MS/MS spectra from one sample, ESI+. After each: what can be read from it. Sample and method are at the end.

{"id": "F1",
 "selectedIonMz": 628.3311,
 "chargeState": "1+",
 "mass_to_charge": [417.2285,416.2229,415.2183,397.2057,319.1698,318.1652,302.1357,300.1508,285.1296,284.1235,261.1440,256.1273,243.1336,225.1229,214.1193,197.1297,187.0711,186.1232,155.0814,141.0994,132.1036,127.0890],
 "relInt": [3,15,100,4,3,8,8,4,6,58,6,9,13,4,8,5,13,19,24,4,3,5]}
Ion C27H46N7O10+, likely [M+H]+ of C27H45N7O10; structure open. It comes off at 2.8 min.
Assigned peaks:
- 415.2183 = C18H31N4O7+
- 318.1652 = C13H24N3O6+
- 302.1357 = C13H16N7O2+
- 284.1235 = C12H18N3O5+
- 261.1440 = C11H21N2O5+
- 243.1336 = C11H19N2O4+
- 187.0711 = C7H11N2O4+
- 186.1232 = C8H16N3O2+
- 155.0814 = C7H11N2O2+
Chance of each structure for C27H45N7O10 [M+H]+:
- CCC(C)C(NC(=O)C(CCC(=O)O)NC(=O)CNC(=O)C1CCCN1C(=O)C(NC(=O)C(N)CC(N)=O)C(C)C)C(=O)O (in silico) 0.08
- CC(C)CC(NC(=O)C(CCC(=O)O)NC(=O)CNC(=O)C1CCCN1C(=O)C(NC(=O)C(N)CC(N)=O)C(C)C)C(=O)O (in silico) 0.03
- other 0.89

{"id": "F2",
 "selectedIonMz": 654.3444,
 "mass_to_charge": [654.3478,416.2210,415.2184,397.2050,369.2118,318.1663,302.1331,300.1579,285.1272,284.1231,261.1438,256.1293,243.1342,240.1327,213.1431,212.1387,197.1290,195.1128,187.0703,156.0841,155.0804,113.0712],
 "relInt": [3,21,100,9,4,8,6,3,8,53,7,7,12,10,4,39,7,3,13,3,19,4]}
No annotation. It comes off at 3.0 min.

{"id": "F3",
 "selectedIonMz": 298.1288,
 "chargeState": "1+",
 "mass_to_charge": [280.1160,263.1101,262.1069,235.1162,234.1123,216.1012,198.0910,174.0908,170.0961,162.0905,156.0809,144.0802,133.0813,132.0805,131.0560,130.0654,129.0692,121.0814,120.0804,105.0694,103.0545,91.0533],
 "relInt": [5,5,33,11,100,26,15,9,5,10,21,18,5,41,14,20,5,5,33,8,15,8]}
Ion C14H20NO6+, likely [M+H]+ of C14H19NO6; structure open. It comes off at 0.5 min.
Assigned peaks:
- 262.1069 = C14H16NO4+ (loss of 2 H2O)
- 234.1123 = C13H16NO3+ (loss of CH2O2 + H2O)
- 216.1012 = C13H14NO2+ (loss of CH6O4)
- 198.0910 = C13H12NO+
- 174.0908 = C11H12NO+
- 170.0961 = C12H12N+
- 162.0905 = C10H12NO+
- 156.0809 = C11H10N+
- 144.0802 = C10H10N+
- 132.0805 = C9H10N+
- 130.0654 = C9H8N+
- 129.0692 = C10H9+
- 120.0804 = C8H10N+
- 105.0694 = C8H9+
- 103.0545 = C8H7+
- 91.0533 = C7H7+
Chance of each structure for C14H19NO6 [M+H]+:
- O=C(O)C(Cc1ccccc1)NCC1(O)OCC(O)C1O 0.28
- O=CC(NC(Cc1ccccc1)C(=O)O)C(O)C(O)CO (in silico) 0.05
- O=C(O)C(Cc1ccccc1)N=CC(O)C(O)C(O)CO (in silico) 0.03
- other 0.64

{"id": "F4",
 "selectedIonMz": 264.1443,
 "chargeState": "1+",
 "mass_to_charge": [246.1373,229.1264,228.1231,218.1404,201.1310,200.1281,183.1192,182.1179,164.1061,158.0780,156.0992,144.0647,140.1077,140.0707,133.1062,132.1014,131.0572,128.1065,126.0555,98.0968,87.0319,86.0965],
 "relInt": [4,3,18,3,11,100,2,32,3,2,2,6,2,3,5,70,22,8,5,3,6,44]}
Ion C11H22NO6+, likely [M+H]+ of C11H21NO6; structure open. It comes off at 0.4 min.
Assigned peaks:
- 228.1231 = C11H18NO4+ (loss of 2 H2O)
- 200.1281 = C10H18NO3+ (loss of CH2O2 + H2O)
- 182.1179 = C10H16NO2+ (loss of CH6O4)
- 144.0647 = C6H10NO3+
- 132.1014 = C6H14NO2+
- 128.1065 = C7H14NO+
- 126.0555 = C6H8NO2+
- 86.0965 = C5H12N+
Chance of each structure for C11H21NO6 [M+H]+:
- CC(C)CC(NCC(=O)C(O)C(O)CO)C(=O)O 0.19
- CC(C)CC(NCC1(O)OCC(O)C1O)C(=O)O (in silico) 0.16
- other 0.65

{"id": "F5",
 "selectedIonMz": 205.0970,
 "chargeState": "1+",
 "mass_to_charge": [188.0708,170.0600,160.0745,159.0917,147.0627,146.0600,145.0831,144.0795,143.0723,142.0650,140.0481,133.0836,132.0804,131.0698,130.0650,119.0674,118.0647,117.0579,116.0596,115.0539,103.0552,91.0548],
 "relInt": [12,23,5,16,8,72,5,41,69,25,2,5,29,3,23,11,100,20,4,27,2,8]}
[M+H]+ of Tryptophan (C11H12N2O2); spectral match. NC(Cc1c[nH]c2ccccc12)C(=O)O. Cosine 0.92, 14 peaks. It comes off at 0.8 min.
Assigned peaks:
- 188.0708 = C11H10NO2+ (loss of NH3)
- 170.0600 = C11H8NO+ (loss of H2O + NH3)
- 159.0917 = C10H11N2+ tryptophan immonium
- 146.0600 = C9H8NO+ (loss of C2H5NO)
- 143.0723 = C10H9N+•
- 142.0650 = C10H8N+ (loss of CH5NO2)
- 132.0804 = C9H10N+ (loss of C2H3NO2)
- 130.0650 = C9H8N+ indolylmethyl (quinolinium)
- 118.0647 = C8H8N+ (loss of C3H5NO2)
- 117.0579 = C8H7N+•
- 115.0539 = C9H7+ (loss of C2H6N2O2)
- 91.0548 = C7H7+

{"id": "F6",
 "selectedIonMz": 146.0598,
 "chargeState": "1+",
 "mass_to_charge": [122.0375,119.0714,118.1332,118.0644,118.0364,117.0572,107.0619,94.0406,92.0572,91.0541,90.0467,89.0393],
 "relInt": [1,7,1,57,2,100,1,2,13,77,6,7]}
Ion formula C9H8NO+; adduct and structure open. It comes off at 3.1 min.
Assigned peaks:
- 118.0644 = C8H8N+ (loss of CO)
- 117.0572 = C8H7N+•
- 91.0541 = C7H7+ (loss of C2HNO)
- 89.0393 = C7H5+ (loss of C2H3NO)

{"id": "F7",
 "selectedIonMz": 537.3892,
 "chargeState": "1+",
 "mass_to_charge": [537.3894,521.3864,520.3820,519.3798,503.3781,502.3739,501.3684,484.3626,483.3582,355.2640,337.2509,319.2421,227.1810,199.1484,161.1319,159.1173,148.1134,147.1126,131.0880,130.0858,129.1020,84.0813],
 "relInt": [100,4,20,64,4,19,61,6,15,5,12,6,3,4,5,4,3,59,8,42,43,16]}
Ion C30H53N2O6+, likely [M+H]+ of C30H52N2O6; structure open. Likely class: Steroids and steroid derivatives. It comes off at 4.0 min.
Assigned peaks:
- 537.3894 = C30H53N2O6+ precursor
- 519.3798 = C30H51N2O5+ (loss of H2O)
- 501.3684 = C30H49N2O4+ (loss of 2 H2O)
- 483.3582 = C30H47N2O3+ (loss of 3 H2O)
- 199.1484 = C15H19+
- 161.1319 = C12H17+
- 159.1173 = C12H15+
- 147.1126 = C6H15N2O2+
- 130.0858 = C6H12NO2+
- 129.1020 = C6H13N2O+
- 84.0813 = C5H10N+

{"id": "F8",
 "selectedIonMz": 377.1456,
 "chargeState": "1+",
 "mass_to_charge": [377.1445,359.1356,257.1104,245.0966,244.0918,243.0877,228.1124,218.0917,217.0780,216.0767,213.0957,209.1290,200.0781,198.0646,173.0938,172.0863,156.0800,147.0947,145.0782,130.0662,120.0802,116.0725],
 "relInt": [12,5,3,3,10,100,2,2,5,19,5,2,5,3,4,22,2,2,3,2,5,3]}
Tentative: Riboflavin (C17H20N4O6, [M+H]+), n1c(O)c2nc3cc(C)c(C)cc3n(CC(O)C(O)C(O)CO)c-2nc1=O, or a close isomer. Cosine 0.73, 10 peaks. It comes off at 2.8 min.
Assigned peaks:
- 377.1445 = C17H21N4O6+ precursor
- 243.0877 = C12H11N4O2+
- 218.0917 = C11H12N3O2+
- 216.0767 = C11H10N3O2+
- 172.0863 = C10H10N3+

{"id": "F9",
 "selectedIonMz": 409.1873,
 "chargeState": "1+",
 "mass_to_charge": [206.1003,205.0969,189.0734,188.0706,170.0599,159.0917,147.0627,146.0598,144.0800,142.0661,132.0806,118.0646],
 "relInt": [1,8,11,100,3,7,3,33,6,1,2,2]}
Ion formula C22H25N4O4+; adduct and structure open. It comes off at 0.8 min.
Assigned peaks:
- 205.0969 = C11H13N2O2+
- 188.0706 = C11H10NO2+
- 159.0917 = C10H11N2+
- 146.0598 = C9H8NO+
- 144.0800 = C10H10N+
Chance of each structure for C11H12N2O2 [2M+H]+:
- Tryptophan, NC(Cc1c[nH]c2ccccc12)C(=O)O 0.30
- other 0.70

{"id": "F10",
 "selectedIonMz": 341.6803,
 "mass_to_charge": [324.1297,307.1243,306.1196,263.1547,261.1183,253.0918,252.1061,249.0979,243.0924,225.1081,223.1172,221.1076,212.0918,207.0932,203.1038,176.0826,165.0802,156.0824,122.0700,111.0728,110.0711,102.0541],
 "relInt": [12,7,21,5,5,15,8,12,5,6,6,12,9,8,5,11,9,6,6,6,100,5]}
Unknown. It comes off at 2.2 min.

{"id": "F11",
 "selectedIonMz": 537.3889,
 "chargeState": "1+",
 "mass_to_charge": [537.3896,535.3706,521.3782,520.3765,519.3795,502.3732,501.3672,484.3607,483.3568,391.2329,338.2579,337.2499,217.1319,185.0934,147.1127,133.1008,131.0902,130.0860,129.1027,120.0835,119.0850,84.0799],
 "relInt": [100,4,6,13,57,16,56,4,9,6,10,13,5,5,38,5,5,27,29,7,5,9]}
Ion C30H53N2O6+, likely [M+H]+ of C30H52N2O6; structure open. It comes off at 4.0 min.
Assigned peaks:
- 537.3896 = C30H53N2O6+ precursor
- 519.3795 = C30H51N2O5+ (loss of H2O)
- 501.3672 = C30H49N2O4+ (loss of 2 H2O)
- 484.3607 = C27H50NO6+ (loss of C3H3N)
- 483.3568 = C30H47N2O3+ (loss of 3 H2O)
- 147.1127 = C6H15N2O2+
- 133.1008 = C10H13+
- 130.0860 = C6H12NO2+
- 129.1027 = C6H13N2O+
- 119.0850 = C9H11+
- 84.0799 = C5H10N+

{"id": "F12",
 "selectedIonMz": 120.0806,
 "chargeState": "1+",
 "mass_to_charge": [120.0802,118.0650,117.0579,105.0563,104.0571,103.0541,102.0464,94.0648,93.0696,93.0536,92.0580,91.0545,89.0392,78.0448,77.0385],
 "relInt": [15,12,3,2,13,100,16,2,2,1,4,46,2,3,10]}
Ion formula C8H10N+; adduct and structure open. Possibly formed in the source. It comes off at 0.5 min.
Assigned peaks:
- 120.0802 = C8H10N+ precursor
- 103.0541 = C8H7+ (loss of NH3)
- 102.0464 = C8H6+•
- 91.0545 = C7H7+ (loss of CH3N)
- 77.0385 = C6H5+ (loss of C2H5N)

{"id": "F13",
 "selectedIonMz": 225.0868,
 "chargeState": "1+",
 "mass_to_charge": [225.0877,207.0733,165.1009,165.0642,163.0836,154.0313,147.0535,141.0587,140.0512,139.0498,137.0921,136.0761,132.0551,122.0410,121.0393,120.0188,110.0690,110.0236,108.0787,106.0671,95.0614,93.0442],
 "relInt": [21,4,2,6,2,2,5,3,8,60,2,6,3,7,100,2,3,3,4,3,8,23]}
Ion C10H13N2O4+, likely [M+H]+ of C10H12N2O4; structure open. It comes off at 0.4 min.
Assigned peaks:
- 225.0877 = C10H13N2O4+ precursor
- 139.0498 = C6H7N2O2+ (loss of C4H6O2)
- 136.0761 = C8H10NO+ (loss of C2H3NO3)
- 121.0393 = C6H5N2O+
- 93.0442 = C5H5N2+
Chance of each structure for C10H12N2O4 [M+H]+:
- CC(CC(=O)O)OC(=O)C=Cc1c[nH]cn1 (in silico) 0.16
- 3-[1-(1-acetyloxyethyl)imidazol-4-yl]prop-2-enoic acid, CC(=O)OC(C)n1cnc(C=CC(=O)O)c1 0.07
- O=C(O)CCCOC(=O)C=Cc1c[nH]cn1 (in silico) 0.03
- other 0.74

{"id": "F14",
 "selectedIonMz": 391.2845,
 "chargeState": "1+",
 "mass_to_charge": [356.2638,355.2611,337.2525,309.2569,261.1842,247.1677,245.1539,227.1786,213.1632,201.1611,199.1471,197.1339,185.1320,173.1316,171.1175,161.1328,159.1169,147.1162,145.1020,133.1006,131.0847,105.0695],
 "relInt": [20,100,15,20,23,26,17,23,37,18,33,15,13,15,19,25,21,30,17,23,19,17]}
Putatively cholic acid (C24H40O5, [M+H-H2O]+): CC(CCC(=O)O)C1CCC2C3C(O)CC4CC(O)CCC4(C)C3CC(O)C12C Stereochemistry is not determined. It comes off at 4.7 min.
Assigned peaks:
- 355.2611 = C24H35O2+ (loss of 2 H2O)
- 337.2525 = C24H33O+ (loss of 3 H2O)
- 309.2569 = C23H33+ (loss of CH6O4)
- 261.1842 = C17H25O2+
- 245.1539 = C16H21O2+
- 227.1786 = C17H23+
- 213.1632 = C16H21+
- 199.1471 = C15H19+
- 185.1320 = C14H17+
- 173.1316 = C13H17+
- 171.1175 = C13H15+
- 161.1328 = C12H17+
- 159.1169 = C12H15+
- 147.1162 = C11H15+
- 133.1006 = C10H13+
- 131.0847 = C10H11+
- 105.0695 = C8H9+

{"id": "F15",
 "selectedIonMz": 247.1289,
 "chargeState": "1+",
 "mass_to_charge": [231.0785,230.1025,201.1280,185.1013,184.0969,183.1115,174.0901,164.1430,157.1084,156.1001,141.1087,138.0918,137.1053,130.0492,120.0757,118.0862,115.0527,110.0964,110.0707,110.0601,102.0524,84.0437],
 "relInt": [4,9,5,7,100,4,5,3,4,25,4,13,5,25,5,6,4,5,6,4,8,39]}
Ion C10H19N2O5+, likely [M+H]+ of C10H18N2O5; structure open. It comes off at 0.4 min.
Assigned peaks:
- 230.1025 = C10H16NO5+ (loss of NH3)
- 184.0969 = C9H14NO3+ (loss of CH5NO2)
- 138.0918 = C8H12NO+
- 130.0492 = C5H8NO3+
- 118.0862 = C5H12NO2+
- 110.0964 = C7H12N+
- 110.0601 = C6H8NO+
- 84.0437 = C4H6NO+
Chance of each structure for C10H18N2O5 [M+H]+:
- gamma-glutamylvaline, CC(C)C(NC(=O)CCC(N)C(=O)O)C(=O)O 0.45
- 2-amino-5-[[(1S)-1-carboxybutyl]amino]-5-oxopentanoic acid, CCCC(NC(=O)CCC(N)C(=O)O)C(=O)O 0.05
- other 0.50

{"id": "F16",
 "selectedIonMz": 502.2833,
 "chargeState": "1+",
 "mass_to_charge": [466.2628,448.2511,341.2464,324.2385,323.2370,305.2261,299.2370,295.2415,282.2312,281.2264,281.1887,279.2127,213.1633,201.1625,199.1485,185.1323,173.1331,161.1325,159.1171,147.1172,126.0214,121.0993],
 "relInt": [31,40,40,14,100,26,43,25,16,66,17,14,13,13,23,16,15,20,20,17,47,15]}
Ion C25H44NO7S+, likely [M+H]+ of C25H43NO7S; structure open. It comes off at 3.7 min.
Assigned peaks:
- 466.2628 = C25H40NO5S+ (loss of 2 H2O)
- 448.2511 = C25H38NO4S+ (loss of 3 H2O)
- 341.2464 = C23H33O2+
- 323.2370 = C23H31O+
- 305.2261 = C23H29+
- 299.2370 = C21H31O+
- 295.2415 = C22H31+
- 279.2127 = C18H31S+
- 213.1633 = C16H21+
- 199.1485 = C15H19+
- 185.1323 = C14H17+
- 173.1331 = C13H17+
- 161.1325 = C12H17+
- 159.1171 = C12H15+
- 147.1172 = C11H15+
- 126.0214 = C2H8NO3S+
Chance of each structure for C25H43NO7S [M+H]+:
- CC(CC(=O)NCCS(=O)(=O)O)C1CCC2C3C(O)C(O)C4CC(O)CCC4(C)C3CCC12C (in silico) 0.21
- CC12CCC(O)CC1CC(O)C1C2CC(O)C2(C)C(CCCC(=O)NCCS(=O)(=O)O)CCC12 0.05
- CC(CC(=O)NCCS(=O)(=O)O)C1CCC2C3C(O)CC4CC(O)CCC4(C)C3CC(O)C12C 0.03
- other 0.71

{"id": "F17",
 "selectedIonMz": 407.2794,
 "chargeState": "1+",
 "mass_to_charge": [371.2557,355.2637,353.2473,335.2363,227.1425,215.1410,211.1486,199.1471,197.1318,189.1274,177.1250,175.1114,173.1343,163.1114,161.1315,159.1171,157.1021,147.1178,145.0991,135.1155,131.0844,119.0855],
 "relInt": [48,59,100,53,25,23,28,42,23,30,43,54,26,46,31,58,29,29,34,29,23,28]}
Ion formula C24H39O5+; adduct and structure open. Likely class: Steroids and steroid derivatives. It comes off at 4.7 min.
Assigned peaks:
- 353.2473 = C24H33O2+ (loss of 3 H2O)
- 335.2363 = C24H31O+ (loss of H8O4)
- 211.1486 = C16H19+
- 199.1471 = C15H19+
- 197.1318 = C15H17+
- 189.1274 = C13H17O+
- 175.1114 = C12H15O+
- 163.1114 = C11H15O+
- 161.1315 = C12H17+
- 159.1171 = C12H15+
- 131.0844 = C10H11+
- 119.0855 = C9H11+

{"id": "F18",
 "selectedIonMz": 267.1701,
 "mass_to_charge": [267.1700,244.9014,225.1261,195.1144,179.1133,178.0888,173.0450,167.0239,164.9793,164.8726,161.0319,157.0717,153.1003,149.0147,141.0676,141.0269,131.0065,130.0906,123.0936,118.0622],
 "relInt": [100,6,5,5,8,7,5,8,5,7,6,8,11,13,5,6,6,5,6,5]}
Not annotated. It comes off at 1.9 min.

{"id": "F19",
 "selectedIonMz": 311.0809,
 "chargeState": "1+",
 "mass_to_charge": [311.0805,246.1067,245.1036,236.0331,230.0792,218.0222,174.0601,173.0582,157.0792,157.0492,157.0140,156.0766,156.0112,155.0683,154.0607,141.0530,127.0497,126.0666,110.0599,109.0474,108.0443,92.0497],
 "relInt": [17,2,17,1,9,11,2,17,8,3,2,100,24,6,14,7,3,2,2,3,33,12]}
Ion formula C12H15N4O4S+; adduct and structure open. It comes off at 3.8 min.
Assigned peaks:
- 311.0805 = C12H15N4O4S+ precursor
- 245.1036 = C12H13N4O2+ (loss of H2O2S)
- 218.0222 = C6H8N3O4S+ (loss of C6H7N)
- 173.0582 = C9H7N3O+•
- 156.0766 = C6H10N3O2+
- 156.0112 = C6H6NO2S+
- 154.0607 = C6H8N3O2+
- 108.0443 = C6H6NO+
- 92.0497 = C6H6N+

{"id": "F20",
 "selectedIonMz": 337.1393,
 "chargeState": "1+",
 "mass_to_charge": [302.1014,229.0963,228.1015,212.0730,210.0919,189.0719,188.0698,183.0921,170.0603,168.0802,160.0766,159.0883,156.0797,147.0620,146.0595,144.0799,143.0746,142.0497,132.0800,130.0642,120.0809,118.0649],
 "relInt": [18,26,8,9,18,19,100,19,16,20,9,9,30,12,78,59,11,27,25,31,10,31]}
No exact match. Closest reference: 1-beta-D-Glucopyranosyl-L-tryptophan, NC(Cc1cn(C2OC(CO)C(O)C(O)C2O)c2ccccc12)C(=O)O ([M+H]+ 367.1500), shifted by -30.0106 (-CH2O). That gives C16H20N2O6 ([M+H]+). The formula is firmer than the structure. It comes off at 0.9 min.
Assigned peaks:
- 302.1014 = C16H16NO5+ (loss of H2O + NH3)
- 229.0963 = C13H13N2O2+
- 228.1015 = C14H14NO2+
- 210.0919 = C14H12NO+
- 188.0698 = C11H10NO2+
- 183.0921 = C12H11N2+
- 170.0603 = C11H8NO+
- 168.0802 = C12H10N+
- 156.0797 = C11H10N+
- 146.0595 = C9H8NO+
- 144.0799 = C10H10N+
- 142.0497 = C6H8NO3+
- 132.0800 = C9H10N+
- 130.0642 = C9H8N+
- 118.0649 = C8H8N+

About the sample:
Species: Mus musculus
Instrument: impact
Health: healthy
Method: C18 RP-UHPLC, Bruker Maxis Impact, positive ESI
Material: caecum tissue
Extract: methanol-water (1:1)
Title: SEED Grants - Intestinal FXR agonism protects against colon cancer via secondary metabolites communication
